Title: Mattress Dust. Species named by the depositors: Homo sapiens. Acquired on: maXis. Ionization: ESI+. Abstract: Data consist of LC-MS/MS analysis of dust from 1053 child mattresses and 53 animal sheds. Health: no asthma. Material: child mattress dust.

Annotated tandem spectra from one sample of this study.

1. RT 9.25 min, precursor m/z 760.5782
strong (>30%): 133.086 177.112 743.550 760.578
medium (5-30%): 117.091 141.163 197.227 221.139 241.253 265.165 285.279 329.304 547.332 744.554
Composition C38H82NO13+; not identified further. Estimated probability 0.99.
Peak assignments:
- m/z 760.578 C38H82NO13+ precursor
- m/z 744.554 C37H78NO13+ loss of CH4
- m/z 743.550 C38H79O13+ loss of NH3
- m/z 547.332 C24H51O13+
- m/z 329.304 C20H41O3+
- m/z 285.279 C18H37O2+
- m/z 265.165 C12H25O6+
- m/z 241.253 C16H33O+
- m/z 197.227 C14H29+
- m/z 141.163 C10H21+
- m/z 117.091 C6H13O2+

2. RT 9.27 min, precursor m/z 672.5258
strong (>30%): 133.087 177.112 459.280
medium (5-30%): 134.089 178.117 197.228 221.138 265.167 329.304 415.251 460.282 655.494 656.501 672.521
Likely formula C34H70O11 ([M+NH4]+, ion C34H74NO11+). Estimated probability 0.98.
Structure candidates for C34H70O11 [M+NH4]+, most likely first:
- CCCCCCCCCCCCCCOCCOCCOCCOCCOCCOCCOCCOCCOCCOCCO 0.44
- something else 0.56
Peak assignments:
- m/z 672.521 C34H74NO11+ precursor
- m/z 656.501 C33H70NO11+ loss of CH4
- m/z 655.494 C34H71O11+ loss of NH3
- m/z 459.280 C20H43O11+
- m/z 415.251 C18H39O10+
- m/z 329.304 C20H41O3+
- m/z 197.228 C14H29+

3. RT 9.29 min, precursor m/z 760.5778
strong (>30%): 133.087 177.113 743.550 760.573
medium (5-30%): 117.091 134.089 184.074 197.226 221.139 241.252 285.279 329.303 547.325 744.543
Composition C38H82NO13+; not identified further. Likely class: Organooxygen compounds. Estimated probability 0.99.
Peak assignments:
- m/z 760.573 C38H82NO13+ precursor
- m/z 744.543 C37H78NO13+ loss of CH4
- m/z 743.550 C38H79O13+ loss of NH3
- m/z 329.303 C20H41O3+
- m/z 285.279 C18H37O2+
- m/z 241.252 C16H33O+
- m/z 197.226 C14H29+
- m/z 184.074 C12H10NO+
- m/z 117.091 C6H13O2+

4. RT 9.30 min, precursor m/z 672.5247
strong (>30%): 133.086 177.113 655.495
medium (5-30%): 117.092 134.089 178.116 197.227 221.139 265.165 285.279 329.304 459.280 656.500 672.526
Likely formula C34H70O11 ([M+NH4]+, ion C34H74NO11+). Likely class: Organooxygen compounds. Estimated probability 0.99.
Structure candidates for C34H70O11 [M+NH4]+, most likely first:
- CCCCCCCCCCCCCCOCCOCCOCCOCCOCCOCCOCCOCCOCCOCCO 0.44
- something else 0.56
Peak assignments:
- m/z 672.526 C34H74NO11+ precursor
- m/z 655.495 C34H71O11+ loss of NH3
- m/z 459.280 C20H43O11+
- m/z 329.304 C20H41O3+
- m/z 285.279 C18H37O2+
- m/z 265.165 C12H25O6+
- m/z 197.227 C14H29+
- m/z 117.092 C6H13O2+

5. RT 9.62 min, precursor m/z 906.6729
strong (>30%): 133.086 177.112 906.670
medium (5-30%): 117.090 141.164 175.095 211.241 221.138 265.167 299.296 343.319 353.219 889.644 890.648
Composition C45H96NO16+; not identified further. Estimated probability 0.96.
Peak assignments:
- m/z 906.670 C45H96NO16+ precursor
- m/z 890.648 C44H92NO16+ loss of CH4
- m/z 889.644 C45H93O16+ loss of NH3
- m/z 353.219 C16H33O8+
- m/z 343.319 C21H43O3+
- m/z 299.296 C19H39O2+
- m/z 211.241 C15H31+
- m/z 175.095 C8H15O4+
- m/z 141.164 C10H21+
- m/z 117.090 C6H13O2+

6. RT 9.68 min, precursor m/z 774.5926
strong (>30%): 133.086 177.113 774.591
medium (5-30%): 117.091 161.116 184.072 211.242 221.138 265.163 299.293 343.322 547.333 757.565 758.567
Likely formula C39H80O13 ([M+NH4]+, ion C39H84NO13+). Likely class: Organooxygen compounds. Estimated probability 0.95.
Structure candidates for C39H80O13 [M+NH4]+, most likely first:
- CCCCCCCCCCCCCCCOCCOCCOCCOCCOCCOCCOCCOCCOCCOCCOCCOCCO 0.43
- something else 0.57
Peak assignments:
- m/z 774.591 C39H84NO13+ precursor
- m/z 758.567 C38H80NO13+ loss of CH4
- m/z 757.565 C39H81O13+ loss of NH3
- m/z 547.333 C24H51O13+
- m/z 343.322 C21H43O3+
- m/z 299.293 C19H39O2+
- m/z 265.163 C12H25O6+
- m/z 211.242 C15H31+
- m/z 161.116 C8H17O3+
- m/z 117.091 C6H13O2+

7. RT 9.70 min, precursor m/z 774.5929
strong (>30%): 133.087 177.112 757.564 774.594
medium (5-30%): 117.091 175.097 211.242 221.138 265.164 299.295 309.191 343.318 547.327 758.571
Likely formula C39H80O13 ([M+NH4]+, ion C39H84NO13+). Likely class: Organooxygen compounds. Estimated probability 0.97.
Structure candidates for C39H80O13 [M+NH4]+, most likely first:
- CCCCCCCCCCCCCCCOCCOCCOCCOCCOCCOCCOCCOCCOCCOCCOCCOCCO 0.43
- something else 0.57
Peak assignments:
- m/z 774.594 C39H84NO13+ precursor
- m/z 757.564 C39H81O13+ loss of NH3
- m/z 547.327 C24H51O13+
- m/z 343.318 C21H43O3+
- m/z 309.191 C14H29O7+
- m/z 299.295 C19H39O2+
- m/z 265.164 C12H25O6+
- m/z 211.242 C15H31+
- m/z 175.097 C8H15O4+
- m/z 117.091 C6H13O2+

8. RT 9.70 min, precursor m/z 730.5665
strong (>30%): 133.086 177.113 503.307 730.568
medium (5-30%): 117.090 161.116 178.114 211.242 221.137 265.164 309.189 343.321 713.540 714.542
Likely formula C37H76O12 ([M+NH4]+, ion C37H80NO12+). Likely class: Organooxygen compounds. Estimated probability 0.97.
Structure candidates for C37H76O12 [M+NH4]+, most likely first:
- CCCCCCCCCCCCCCCOCCOCCOCCOCCOCCOCCOCCOCCOCCOCCOCCO 0.44
- something else 0.56
Peak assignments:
- m/z 730.568 C37H80NO12+ precursor
- m/z 714.542 C36H76NO12+ loss of CH4
- m/z 713.540 C37H77O12+ loss of NH3
- m/z 503.307 C22H47O12+
- m/z 343.321 C21H43O3+
- m/z 309.189 C14H29O7+
- m/z 265.164 C12H25O6+
- m/z 211.242 C15H31+
- m/z 161.116 C8H17O3+
- m/z 117.090 C6H13O2+

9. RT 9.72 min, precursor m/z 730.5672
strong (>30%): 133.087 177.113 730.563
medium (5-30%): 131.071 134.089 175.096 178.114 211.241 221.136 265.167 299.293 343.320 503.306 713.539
Likely formula C37H76O12 ([M+NH4]+, ion C37H80NO12+). Likely class: Organooxygen compounds. Estimated probability 0.97.
Structure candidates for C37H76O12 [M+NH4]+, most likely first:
- CCCCCCCCCCCCCCCOCCOCCOCCOCCOCCOCCOCCOCCOCCOCCOCCO 0.44
- something else 0.56
Peak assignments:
- m/z 730.563 C37H80NO12+ precursor
- m/z 713.539 C37H77O12+ loss of NH3
- m/z 503.306 C22H47O12+
- m/z 343.320 C21H43O3+
- m/z 299.293 C19H39O2+
- m/z 211.241 C15H31+
- m/z 175.096 C8H15O4+
- m/z 131.071 C6H11O3+

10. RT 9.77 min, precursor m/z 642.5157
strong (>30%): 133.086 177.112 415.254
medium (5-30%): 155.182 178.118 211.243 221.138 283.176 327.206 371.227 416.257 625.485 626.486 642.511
Likely formula C33H68O10 ([M+NH4]+, ion C33H72NO10+). Likely class: Organooxygen compounds. Estimated probability 0.97.
Structure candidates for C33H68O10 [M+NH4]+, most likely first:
- CCCCCCCCCCCCCCCOCCOCCOCCOCCOCCOCCOCCOCCOCCO 0.45
- something else 0.55
Peak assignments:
- m/z 642.511 C33H72NO10+ precursor
- m/z 625.485 C33H69O10+ loss of NH3
- m/z 415.254 C18H39O10+
- m/z 371.227 C16H35O9+
- m/z 283.176 C12H27O7+
- m/z 211.243 C15H31+

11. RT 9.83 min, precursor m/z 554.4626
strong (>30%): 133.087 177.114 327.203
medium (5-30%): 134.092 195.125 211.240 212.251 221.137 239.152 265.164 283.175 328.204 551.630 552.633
Composition C29H64NO8+; not identified further. Likely class: Organooxygen compounds. Estimated probability 1.00.
Peak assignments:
- m/z 327.203 C14H31O8+
- m/z 283.175 C12H27O7+
- m/z 265.164 C12H25O6+
- m/z 211.240 C15H31+
